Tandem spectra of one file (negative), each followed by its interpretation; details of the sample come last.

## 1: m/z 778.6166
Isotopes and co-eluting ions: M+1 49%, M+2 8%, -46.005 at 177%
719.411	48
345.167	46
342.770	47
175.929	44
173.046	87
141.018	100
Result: No annotation. tR 17.8 min. Energy setting: 30.

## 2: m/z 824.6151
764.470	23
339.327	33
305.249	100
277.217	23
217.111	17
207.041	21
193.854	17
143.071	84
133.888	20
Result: The ion is C47H87NO8P-. Likely class: Glycerophospholipids. tR 17.8 min. Energy setting: 30.
Assigned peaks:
  m/z 143.071 C7H11O3-
  m/z 217.111 C13H15NO2-•
  m/z 277.217 C18H29O2-
  m/z 305.249 C20H33O2-
  m/z 339.327 C22H43O2-

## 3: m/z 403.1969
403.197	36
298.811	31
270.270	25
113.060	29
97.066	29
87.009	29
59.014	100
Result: The ion is C19H31O9-. tR 17.9 min. Energy setting: 30.
Assigned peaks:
  m/z 59.014 C2H3O2-
  m/z 87.009 C3H3O3-
  m/z 97.066 C6H9O-
  m/z 113.060 C6H9O2-
  m/z 403.197 C19H31O9- precursor

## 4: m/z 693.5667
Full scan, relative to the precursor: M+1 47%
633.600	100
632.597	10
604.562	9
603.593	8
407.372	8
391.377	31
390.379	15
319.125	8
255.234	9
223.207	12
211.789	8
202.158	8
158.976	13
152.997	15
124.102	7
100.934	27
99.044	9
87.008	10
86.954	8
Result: No annotation. tR 17.9 min. Energy setting: 30.

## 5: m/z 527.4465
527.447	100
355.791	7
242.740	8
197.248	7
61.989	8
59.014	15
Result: No confident match or formula. tR 17.8 min. Energy setting: 30.

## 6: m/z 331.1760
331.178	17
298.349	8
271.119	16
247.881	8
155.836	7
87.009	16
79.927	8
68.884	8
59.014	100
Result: The ion is C16H27O7-. tR 17.9 min. Energy setting: 30.
Assigned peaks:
  m/z 59.014 C2H3O2-
  m/z 87.009 C3H3O3-
  m/z 271.119 C13H19O6- (loss of C3H8O)
  m/z 331.178 C16H27O7- precursor

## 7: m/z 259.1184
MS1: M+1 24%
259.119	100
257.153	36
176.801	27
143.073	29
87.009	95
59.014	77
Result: The ion is C12H19O6-. tR 17.8 min. Energy setting: 30.
Possible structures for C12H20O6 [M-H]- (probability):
  0.07 8-[(2S,4S)-2,4-dihydroxy-3-oxooxolan-2-yl]octanoic acid, O=C(O)CCCCCCCC1(O)OCC(O)C1=O
  0.06 CC(=O)OCCCC(O)CC1CC(O)CC(=O)O1
  0.87 none of these
Assigned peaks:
  m/z 59.014 C2H3O2-
  m/z 87.009 C3H3O3- (loss of C9H16O3)
  m/z 259.119 C12H19O6- precursor

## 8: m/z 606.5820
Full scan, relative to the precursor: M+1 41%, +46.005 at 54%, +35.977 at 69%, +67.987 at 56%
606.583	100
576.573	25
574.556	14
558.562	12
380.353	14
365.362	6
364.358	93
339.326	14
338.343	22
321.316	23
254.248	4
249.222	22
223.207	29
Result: The ion is C39H76NO3-. Likely class: Sphingolipids. tR 17.8 min. Energy setting: 30.
Assigned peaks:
  m/z 223.207 C15H27O-
  m/z 249.222 C17H29O-
  m/z 321.316 C22H41O-
  m/z 338.343 C22H44NO-
  m/z 339.326 C22H43O2-
  m/z 364.358 C24H46NO-
  m/z 380.353 C24H46NO2-
  m/z 558.562 C38H72NO- (loss of CH4O2)
  m/z 574.556 C38H72NO2- (loss of CH4O)
  m/z 576.573 C38H74NO2- (loss of CH2O)
  m/z 606.583 C39H76NO3- precursor

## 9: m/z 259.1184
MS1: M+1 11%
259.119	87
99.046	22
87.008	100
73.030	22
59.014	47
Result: The ion is C12H19O6-. tR 17.9 min. Energy setting: 30.
Assigned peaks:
  m/z 59.014 C2H3O2-
  m/z 73.030 C3H5O2- (loss of C9H14O4)
  m/z 87.008 C3H3O3- (loss of C9H16O3)
  m/z 99.046 C5H7O2- (loss of C7H12O4)
  m/z 259.119 C12H19O6- precursor

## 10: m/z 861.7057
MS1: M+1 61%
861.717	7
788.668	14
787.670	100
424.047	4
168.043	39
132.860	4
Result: [M+CH3COO]- of SM 41:0;O2, C46H95N2O6P. tR 17.9 min. Energy setting: 30.
Assigned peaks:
  m/z 168.043 C4H11NO4P-
  m/z 787.670 C45H92N2O6P- (loss of C3H6O2)

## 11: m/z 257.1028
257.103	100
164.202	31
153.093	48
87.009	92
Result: The ion is C12H17O6-. tR 17.9 min. Energy setting: 30.
Assigned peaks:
  m/z 87.009 C3H3O3- (loss of C9H14O3)
  m/z 153.093 C9H13O2- (loss of C3H4O4)
  m/z 257.103 C12H17O6- precursor

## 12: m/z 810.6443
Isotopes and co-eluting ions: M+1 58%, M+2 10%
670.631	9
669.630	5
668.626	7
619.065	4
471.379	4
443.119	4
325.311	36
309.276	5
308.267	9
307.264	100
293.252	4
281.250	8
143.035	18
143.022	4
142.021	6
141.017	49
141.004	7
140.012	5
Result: Unknown. tR 17.9 min. Energy setting: 30.

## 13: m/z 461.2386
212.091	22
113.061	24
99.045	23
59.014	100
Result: The ion is C22H37O10-. tR 17.9 min. Energy setting: 30.
Assigned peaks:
  m/z 59.014 C2H3O2-
  m/z 99.045 C5H7O2-
  m/z 113.061 C6H9O2-

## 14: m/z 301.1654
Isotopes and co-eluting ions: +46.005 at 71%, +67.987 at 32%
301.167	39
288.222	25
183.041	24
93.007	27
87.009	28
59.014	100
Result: The ion is C15H25O6-. tR 17.8 min. Energy setting: 30.
Assigned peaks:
  m/z 59.014 C2H3O2-
  m/z 87.009 C3H3O3-
  m/z 301.167 C15H25O6- precursor

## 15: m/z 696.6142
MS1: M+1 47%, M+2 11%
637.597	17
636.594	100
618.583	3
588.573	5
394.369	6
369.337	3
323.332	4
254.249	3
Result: The ion is C42H82NO6-. tR 17.8 min. Energy setting: 30.
Assigned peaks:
  m/z 394.369 C25H48NO2-
  m/z 588.573 C39H74NO2- (loss of C3H8O4)
  m/z 636.594 C40H78NO4- (loss of C2H4O2)

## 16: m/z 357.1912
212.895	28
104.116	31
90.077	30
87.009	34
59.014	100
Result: The ion is C18H29O7-. tR 17.9 min. Energy setting: 30.
Assigned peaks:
  m/z 59.014 C2H3O2-
  m/z 87.009 C3H3O3-

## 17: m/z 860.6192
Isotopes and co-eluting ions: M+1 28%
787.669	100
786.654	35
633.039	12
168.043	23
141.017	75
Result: Unassigned. tR 17.8 min. Energy setting: 30.

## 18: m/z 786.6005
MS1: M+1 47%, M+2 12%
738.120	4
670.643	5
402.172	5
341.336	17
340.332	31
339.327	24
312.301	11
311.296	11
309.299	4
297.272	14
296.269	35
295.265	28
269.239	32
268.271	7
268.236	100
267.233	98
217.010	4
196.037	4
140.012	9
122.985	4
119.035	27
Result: phosphatidylethanolamine; PE 39:1; C44H86NO8P; [M-H]-. tR 17.9 min. Energy setting: 30.
Assigned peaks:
  m/z 119.035 C4H7O4-
  m/z 122.985 C2H4O4P-
  m/z 140.012 C2H7NO4P-
  m/z 196.037 C5H11NO5P-
  m/z 267.233 C17H31O2-
  m/z 311.296 C20H39O2-
  m/z 339.327 C22H43O2-

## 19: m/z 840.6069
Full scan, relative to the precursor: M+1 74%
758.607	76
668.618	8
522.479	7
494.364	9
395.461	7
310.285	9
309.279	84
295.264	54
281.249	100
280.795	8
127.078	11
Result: Unknown. tR 17.9 min. Energy setting: 30.

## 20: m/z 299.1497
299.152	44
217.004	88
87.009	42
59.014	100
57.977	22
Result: The ion is C15H23O6-. This ion alone may not settle the call. tR 17.8 min. Energy setting: 30.
Assigned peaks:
  m/z 59.014 C2H3O2-
  m/z 87.009 C3H3O3-
  m/z 299.152 C15H23O6- precursor

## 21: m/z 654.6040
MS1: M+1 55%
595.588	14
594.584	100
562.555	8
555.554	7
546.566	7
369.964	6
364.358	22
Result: The ion is C40H80NO5-. Likely class: Sphingolipids. tR 17.9 min. Energy setting: 30.
Assigned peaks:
  m/z 364.358 C24H46NO-
  m/z 594.584 C38H76NO3- (loss of C2H4O2)

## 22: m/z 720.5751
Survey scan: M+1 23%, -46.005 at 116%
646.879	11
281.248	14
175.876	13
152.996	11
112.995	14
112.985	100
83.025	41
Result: The ion is C41H77F3NO5-. Likely class: Sphingolipids. This ion alone may not settle the call. tR 17.8 min. Energy setting: 30.
Assigned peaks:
  m/z 112.985 C2F3O2-
  m/z 281.248 C18H33O2-

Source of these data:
Source: Caenorhabditis elegans
MS platform: Thermo Orbitrap ID-X Tribrid
Study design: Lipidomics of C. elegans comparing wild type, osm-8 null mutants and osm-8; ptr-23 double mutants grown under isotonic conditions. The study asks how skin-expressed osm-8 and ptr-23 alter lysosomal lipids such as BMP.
Time: day 1 adult
Method: negative mode lipidomics, C18
Material: whole worms (day 1 adults)
Medium: NGM plates with OP50, 51 mM NaCl
Genotype: wild type
Study: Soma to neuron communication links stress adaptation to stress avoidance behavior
